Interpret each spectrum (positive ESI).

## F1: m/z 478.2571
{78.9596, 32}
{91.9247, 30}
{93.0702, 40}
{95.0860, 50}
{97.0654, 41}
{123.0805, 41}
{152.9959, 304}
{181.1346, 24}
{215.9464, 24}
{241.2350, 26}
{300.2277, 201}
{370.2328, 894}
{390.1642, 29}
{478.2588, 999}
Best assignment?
No annotation. Elutes at 13.8 min.

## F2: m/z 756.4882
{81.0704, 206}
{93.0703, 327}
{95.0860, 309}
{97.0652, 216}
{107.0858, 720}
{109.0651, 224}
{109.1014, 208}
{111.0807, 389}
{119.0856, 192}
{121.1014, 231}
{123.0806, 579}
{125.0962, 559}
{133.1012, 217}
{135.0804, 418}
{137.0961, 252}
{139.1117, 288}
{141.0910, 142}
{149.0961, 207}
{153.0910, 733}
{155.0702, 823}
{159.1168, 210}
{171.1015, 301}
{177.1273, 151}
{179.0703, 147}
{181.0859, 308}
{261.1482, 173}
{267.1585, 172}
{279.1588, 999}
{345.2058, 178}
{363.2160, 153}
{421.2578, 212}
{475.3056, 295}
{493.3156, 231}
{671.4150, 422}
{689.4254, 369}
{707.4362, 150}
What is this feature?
C40H70NO12+; most likely C40H66O12 as [M+NH4]+. No structure assigned. Estimated probability 0.90. Elutes at 14.0 min.
Peaks:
  81.0704 = C6H9+
  93.0703 = C7H9+
  95.0860 = C7H11+
  97.0652 = C6H9O+
  107.0858 = C8H11+
  109.0651 = C7H9O+
  109.1014 = C8H13+
  111.0807 = C7H11O+
  119.0856 = C9H11+
  121.1014 = C9H13+
  123.0806 = C8H11O+
  125.0962 = C8H13O+
  133.1012 = C10H13+
  135.0804 = C9H11O+
  137.0961 = C9H13O+
  139.1117 = C9H15O+
  141.0910 = C8H13O2+
  149.0961 = C10H13O+
  153.0910 = C9H13O2+
  155.0702 = C8H11O3+
  159.1168 = C12H15+
  171.1015 = C9H15O3+
  177.1273 = C12H17O+
  179.0703 = C10H11O3+
  181.0859 = C10H13O3+
  261.1482 = C16H21O3+
  279.1588 = C16H23O4+
  345.2058 = C21H29O4+
  475.3056 = C28H43O6+
  493.3156 = C28H45O7+
  671.4150 = C39H59O9+
  689.4254 = C39H61O10+
  707.4362 = C39H63O11+

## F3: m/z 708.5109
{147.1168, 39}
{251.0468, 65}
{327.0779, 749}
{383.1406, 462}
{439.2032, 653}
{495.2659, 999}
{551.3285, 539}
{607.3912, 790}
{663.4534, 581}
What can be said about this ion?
Not annotated. Elutes at 14.0 min.

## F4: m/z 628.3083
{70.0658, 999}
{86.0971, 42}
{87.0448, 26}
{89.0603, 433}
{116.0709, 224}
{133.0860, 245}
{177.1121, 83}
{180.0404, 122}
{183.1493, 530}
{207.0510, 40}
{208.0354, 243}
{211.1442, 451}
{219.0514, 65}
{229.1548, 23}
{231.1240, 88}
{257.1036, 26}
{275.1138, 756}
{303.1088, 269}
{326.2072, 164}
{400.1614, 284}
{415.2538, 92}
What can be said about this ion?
C30H42N7O8+; most likely C30H41N7O8 as [M+H]+. No structure assigned. Estimated probability 0.95. Elutes at 14.1 min.
Peaks:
  70.0658 = C4H8N+
  86.0971 = C5H12N+
  116.0709 = C5H10NO2+
  180.0404 = C7H6N3O3+
  183.1493 = C10H19N2O+
  208.0354 = C8H6N3O4+
  211.1442 = C11H19N2O2+
  219.0514 = C9H7N4O3+
  326.2072 = C16H28N3O4+
  400.1614 = C19H22N5O5+

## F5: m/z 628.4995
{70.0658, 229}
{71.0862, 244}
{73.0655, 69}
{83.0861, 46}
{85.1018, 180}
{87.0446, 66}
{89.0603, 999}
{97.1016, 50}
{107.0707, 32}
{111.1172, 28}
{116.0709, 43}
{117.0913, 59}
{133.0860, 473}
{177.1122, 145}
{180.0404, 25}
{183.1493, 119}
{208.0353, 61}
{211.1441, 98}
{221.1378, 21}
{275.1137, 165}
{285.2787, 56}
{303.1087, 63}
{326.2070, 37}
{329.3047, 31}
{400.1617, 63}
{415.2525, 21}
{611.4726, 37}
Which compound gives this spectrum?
Composition C32H70NO10+; not identified further. Likely class: Organooxygen compounds. Estimated probability 0.99. Elutes at 14.2 min.
Peaks:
  71.0862 = C5H11+
  73.0655 = C4H9O+
  83.0861 = C6H11+
  85.1018 = C6H13+
  87.0446 = C4H7O2+
  89.0603 = C4H9O2+
  97.1016 = C7H13+
  117.0913 = C6H13O2+
  133.0860 = C6H13O3+
  177.1122 = C8H17O4+
  275.1137 = C12H19O7+
  285.2787 = C18H37O2+

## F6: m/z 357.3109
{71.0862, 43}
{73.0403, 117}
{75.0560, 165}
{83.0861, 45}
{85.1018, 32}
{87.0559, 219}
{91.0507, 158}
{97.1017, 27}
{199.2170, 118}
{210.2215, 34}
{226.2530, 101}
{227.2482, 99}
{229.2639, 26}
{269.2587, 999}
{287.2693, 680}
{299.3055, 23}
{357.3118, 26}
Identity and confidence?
C20H41N2O3+; most likely C20H40N2O3 as [M+H]+. No structure assigned. Estimated probability 0.95. Elutes at 14.2 min.
Peaks:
  71.0862 = C5H11+
  73.0403 = C2H5N2O+
  75.0560 = C2H7N2O+
  83.0861 = C6H11+
  87.0559 = C3H7N2O+
  91.0507 = C2H7N2O2+
  199.2170 = C12H27N2+
  226.2530 = C15H32N+
  227.2482 = C14H31N2+
  269.2587 = C16H33N2O+
  287.2693 = C16H35N2O2+
  357.3118 = precursor

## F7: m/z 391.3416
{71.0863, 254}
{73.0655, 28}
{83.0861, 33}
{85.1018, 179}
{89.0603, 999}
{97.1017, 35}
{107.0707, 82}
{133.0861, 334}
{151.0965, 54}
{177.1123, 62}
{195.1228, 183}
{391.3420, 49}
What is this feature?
Composition C22H47O5+; not identified further. Likely class: Organooxygen compounds. May be an in-source fragment. Estimated probability 1.00. Elutes at 14.3 min.
Peaks:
  71.0863 = C5H11+
  85.1018 = C6H13+
  107.0707 = C4H11O3+
  151.0965 = C6H15O4+
  195.1228 = C8H19O5+
  391.3420 = precursor

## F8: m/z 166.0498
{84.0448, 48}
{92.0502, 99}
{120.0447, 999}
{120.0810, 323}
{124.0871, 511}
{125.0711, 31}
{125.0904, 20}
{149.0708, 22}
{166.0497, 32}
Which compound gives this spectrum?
Composition C8H8NO3+; not identified further. Estimated probability 1.00. Elutes at 14.4 min.
Ranked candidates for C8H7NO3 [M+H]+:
  6% Formylanthranilic acid, O=CNc1ccccc1C(=O)O
  5% 2,3-dihydro-1,3-benzoxazole-2-carboxylic acid, O=C(O)C1Nc2ccccc2O1
  3% Isatinic acid, Nc1ccccc1C(=O)C(=O)O
  86% not listed
Peaks:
  84.0448 = C4H6NO+
  92.0502 = C6H6N+
  120.0447 = C7H6NO+
  166.0497 = precursor

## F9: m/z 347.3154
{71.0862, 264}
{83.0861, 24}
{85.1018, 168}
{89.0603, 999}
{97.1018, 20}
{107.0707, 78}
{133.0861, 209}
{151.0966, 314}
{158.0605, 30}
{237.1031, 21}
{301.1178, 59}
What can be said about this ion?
Composition C20H43O4+; not identified further. Likely class: Organooxygen compounds. Estimated probability 1.00. Elutes at 14.4 min.
Peaks:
  71.0862 = C5H11+
  85.1018 = C6H13+
  107.0707 = C4H11O3+
  151.0966 = C6H15O4+

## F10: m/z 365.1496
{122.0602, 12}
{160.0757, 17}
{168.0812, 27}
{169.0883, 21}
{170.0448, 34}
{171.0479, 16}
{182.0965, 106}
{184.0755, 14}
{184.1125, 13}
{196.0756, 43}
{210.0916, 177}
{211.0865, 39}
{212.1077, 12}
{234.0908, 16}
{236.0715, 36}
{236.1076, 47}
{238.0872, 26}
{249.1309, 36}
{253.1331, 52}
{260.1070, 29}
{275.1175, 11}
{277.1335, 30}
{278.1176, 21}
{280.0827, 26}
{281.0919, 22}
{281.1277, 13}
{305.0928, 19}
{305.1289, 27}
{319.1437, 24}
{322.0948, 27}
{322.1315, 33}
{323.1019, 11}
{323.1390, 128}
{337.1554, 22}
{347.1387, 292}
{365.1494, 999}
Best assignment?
C21H21N2O4+; most likely C21H20N2O4 as [M+H]+. No structure assigned. Estimated probability 0.88. Elutes at 14.4 min.
Peaks:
  160.0757 = C10H10NO+
  168.0812 = C12H10N+
  170.0448 = C7H8NO4+
  182.0965 = C13H12N+
  184.0755 = C12H10NO+
  184.1125 = C13H14N+
  196.0756 = C13H10NO+
  210.0916 = C14H12NO+
  211.0865 = C13H11N2O+
  234.0908 = C16H12NO+
  236.0715 = C15H10NO2+
  236.1076 = C16H14NO+
  238.0872 = C15H12NO2+
  253.1331 = C16H17N2O+
  260.1070 = C18H14NO+
  277.1335 = C18H17N2O+
  278.1176 = C18H16NO2+
  281.0919 = C16H13N2O3+
  305.0928 = C18H13N2O3+
  305.1289 = C19H17N2O2+
  319.1437 = C20H19N2O2+
  322.1315 = C19H18N2O3+•
  323.1390 = C19H19N2O3+
  337.1554 = C20H21N2O3+
  347.1387 = C21H19N2O3+
  365.1494 = precursor

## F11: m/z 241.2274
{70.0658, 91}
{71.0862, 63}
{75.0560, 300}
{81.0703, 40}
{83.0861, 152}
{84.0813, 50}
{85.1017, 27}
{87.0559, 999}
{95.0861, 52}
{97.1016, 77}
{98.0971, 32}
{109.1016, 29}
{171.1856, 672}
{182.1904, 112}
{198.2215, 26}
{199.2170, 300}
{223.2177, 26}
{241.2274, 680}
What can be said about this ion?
Composition C14H29N2O+; not identified further. Estimated probability 0.96. Elutes at 14.5 min.
Peaks:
  70.0658 = C4H8N+
  71.0862 = C5H11+
  75.0560 = C2H7N2O+
  81.0703 = C6H9+
  83.0861 = C6H11+
  84.0813 = C5H10N+
  87.0559 = C3H7N2O+
  95.0861 = C7H11+
  97.1016 = C7H13+
  171.1856 = C10H23N2+
  182.1904 = C12H24N+
  199.2170 = C12H27N2+
  241.2274 = precursor

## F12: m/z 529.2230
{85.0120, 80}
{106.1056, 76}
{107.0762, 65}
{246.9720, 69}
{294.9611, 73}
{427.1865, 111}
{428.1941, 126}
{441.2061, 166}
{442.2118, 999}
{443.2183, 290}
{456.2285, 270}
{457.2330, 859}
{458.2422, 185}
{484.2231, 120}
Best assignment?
Not annotated. Elutes at 14.6 min.

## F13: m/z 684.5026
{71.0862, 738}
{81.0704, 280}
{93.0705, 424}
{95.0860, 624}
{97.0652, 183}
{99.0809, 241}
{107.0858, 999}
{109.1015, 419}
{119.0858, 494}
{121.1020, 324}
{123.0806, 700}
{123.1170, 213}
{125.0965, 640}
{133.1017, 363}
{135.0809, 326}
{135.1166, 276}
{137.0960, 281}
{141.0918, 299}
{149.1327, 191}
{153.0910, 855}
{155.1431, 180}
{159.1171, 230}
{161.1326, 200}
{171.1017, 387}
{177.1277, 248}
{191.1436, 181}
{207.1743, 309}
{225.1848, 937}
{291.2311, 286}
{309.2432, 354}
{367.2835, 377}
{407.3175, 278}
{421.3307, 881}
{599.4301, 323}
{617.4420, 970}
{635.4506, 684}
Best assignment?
C38H70NO9+; most likely C38H66O9 as [M+NH4]+. No structure assigned. Estimated probability 0.97. Elutes at 14.7 min.
Peaks:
  71.0862 = C5H11+
  81.0704 = C6H9+
  93.0705 = C7H9+
  95.0860 = C7H11+
  97.0652 = C6H9O+
  99.0809 = C6H11O+
  107.0858 = C8H11+
  109.1015 = C8H13+
  119.0858 = C9H11+
  121.1020 = C9H13+
  123.0806 = C8H11O+
  123.1170 = C9H15+
  125.0965 = C8H13O+
  133.1017 = C10H13+
  135.0809 = C9H11O+
  135.1166 = C10H15+
  137.0960 = C9H13O+
  141.0918 = C8H13O2+
  149.1327 = C11H17+
  153.0910 = C9H13O2+
  155.1431 = C10H19O+
  159.1171 = C12H15+
  161.1326 = C12H17+
  171.1017 = C9H15O3+
  177.1277 = C12H17O+
  191.1436 = C13H19O+
  207.1743 = C14H23O+
  225.1848 = C14H25O2+
  309.2432 = C19H33O3+
  407.3175 = C25H43O4+
  599.4301 = C37H59O6+
  617.4420 = C37H61O7+

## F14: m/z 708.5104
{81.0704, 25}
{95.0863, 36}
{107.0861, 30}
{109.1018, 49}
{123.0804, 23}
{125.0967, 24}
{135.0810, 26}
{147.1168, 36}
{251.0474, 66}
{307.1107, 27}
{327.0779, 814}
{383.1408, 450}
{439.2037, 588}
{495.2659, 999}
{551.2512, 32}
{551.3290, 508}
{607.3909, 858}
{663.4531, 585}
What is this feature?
Unknown. Elutes at 14.8 min.

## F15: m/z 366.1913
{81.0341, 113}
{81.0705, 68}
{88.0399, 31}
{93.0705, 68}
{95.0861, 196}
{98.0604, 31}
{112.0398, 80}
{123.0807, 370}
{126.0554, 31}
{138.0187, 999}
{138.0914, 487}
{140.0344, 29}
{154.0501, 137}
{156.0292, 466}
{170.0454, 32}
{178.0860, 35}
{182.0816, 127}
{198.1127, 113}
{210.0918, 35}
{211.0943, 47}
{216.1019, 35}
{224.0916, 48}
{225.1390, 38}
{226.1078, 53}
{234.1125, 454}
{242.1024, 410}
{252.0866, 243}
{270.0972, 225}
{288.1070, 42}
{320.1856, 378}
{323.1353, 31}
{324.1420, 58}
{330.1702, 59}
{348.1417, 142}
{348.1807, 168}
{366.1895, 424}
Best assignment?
C19H28NO6+; most likely C19H27NO6 as [M+H]+. No structure assigned. Estimated probability 0.97. Elutes at 14.8 min.
Ranked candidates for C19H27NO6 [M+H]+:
  45% Harzianic acid, CCCC=CC=CC(O)=C1C(=O)C(CC(O)(C(=O)O)C(C)C)N(C)C1=O
  55% not listed
Peaks:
  81.0341 = C5H5O+
  81.0705 = C6H9+
  93.0705 = C7H9+
  95.0861 = C7H11+
  112.0398 = C5H6NO2+
  123.0807 = C8H11O+
  138.0187 = C6H4NO3+
  138.0914 = C8H12NO+
  154.0501 = C7H8NO3+
  156.0292 = C6H6NO4+
  182.0816 = C9H12NO3+
  198.1127 = C10H16NO3+
  224.0916 = C11H14NO4+
  226.1078 = C11H16NO4+
  234.1125 = C13H16NO3+
  242.1024 = C11H16NO5+
  252.0866 = C12H14NO5+
  270.0972 = C12H16NO6+
  320.1856 = C18H26NO4+
  330.1702 = C19H24NO4+
  348.1807 = C19H26NO5+
  366.1895 = precursor

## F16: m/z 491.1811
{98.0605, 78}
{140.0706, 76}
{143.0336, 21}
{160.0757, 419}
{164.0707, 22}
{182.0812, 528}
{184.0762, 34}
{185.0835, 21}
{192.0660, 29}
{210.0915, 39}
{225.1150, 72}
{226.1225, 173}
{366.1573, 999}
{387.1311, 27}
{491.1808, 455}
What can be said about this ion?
C27H27N2O7+; most likely C27H26N2O7 as [M+H]+. No structure assigned. Estimated probability 0.85. Elutes at 14.9 min.
Peaks:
  98.0605 = C5H8NO+
  140.0706 = C7H10NO2+
  160.0757 = C10H10NO+
  182.0812 = C9H12NO3+
  226.1225 = C15H16NO+
  366.1573 = C21H22N2O4+•
  491.1808 = precursor

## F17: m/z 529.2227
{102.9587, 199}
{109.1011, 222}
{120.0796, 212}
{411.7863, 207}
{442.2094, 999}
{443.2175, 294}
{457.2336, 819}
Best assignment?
Not annotated. Elutes at 15.2 min.

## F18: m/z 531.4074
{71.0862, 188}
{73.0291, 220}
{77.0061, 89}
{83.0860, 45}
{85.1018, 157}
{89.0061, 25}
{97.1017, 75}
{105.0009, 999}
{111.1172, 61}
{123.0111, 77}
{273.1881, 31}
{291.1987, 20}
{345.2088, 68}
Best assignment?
C30H58O5S, [M+H]+: CCCCCCCCCCCCOC(=O)CCSCCC(=O)OCCCCCCC(O)CCCCC or an isomer (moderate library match). The spectrum does not place double bonds or branches. Class: Carboxylic acids and derivatives. Elutes at 15.3 min.
Peaks:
  71.0862 = C5H11+
  73.0291 = C3H5O2+
  77.0061 = C2H5OS+
  83.0860 = C6H11+
  85.1018 = C6H13+
  89.0061 = C3H5OS+
  97.1017 = C7H13+
  105.0009 = C3H5O2S+
  111.1172 = C8H15+
  123.0111 = C3H7O3S+
  273.1881 = C15H29O2S+
  291.1987 = C15H31O3S+

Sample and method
Sample origin: Streptomyces cattleya
Mass spectrometer: Q Exactive
Genotype: wild type
Medium: R5A
Extract: methanol
Project: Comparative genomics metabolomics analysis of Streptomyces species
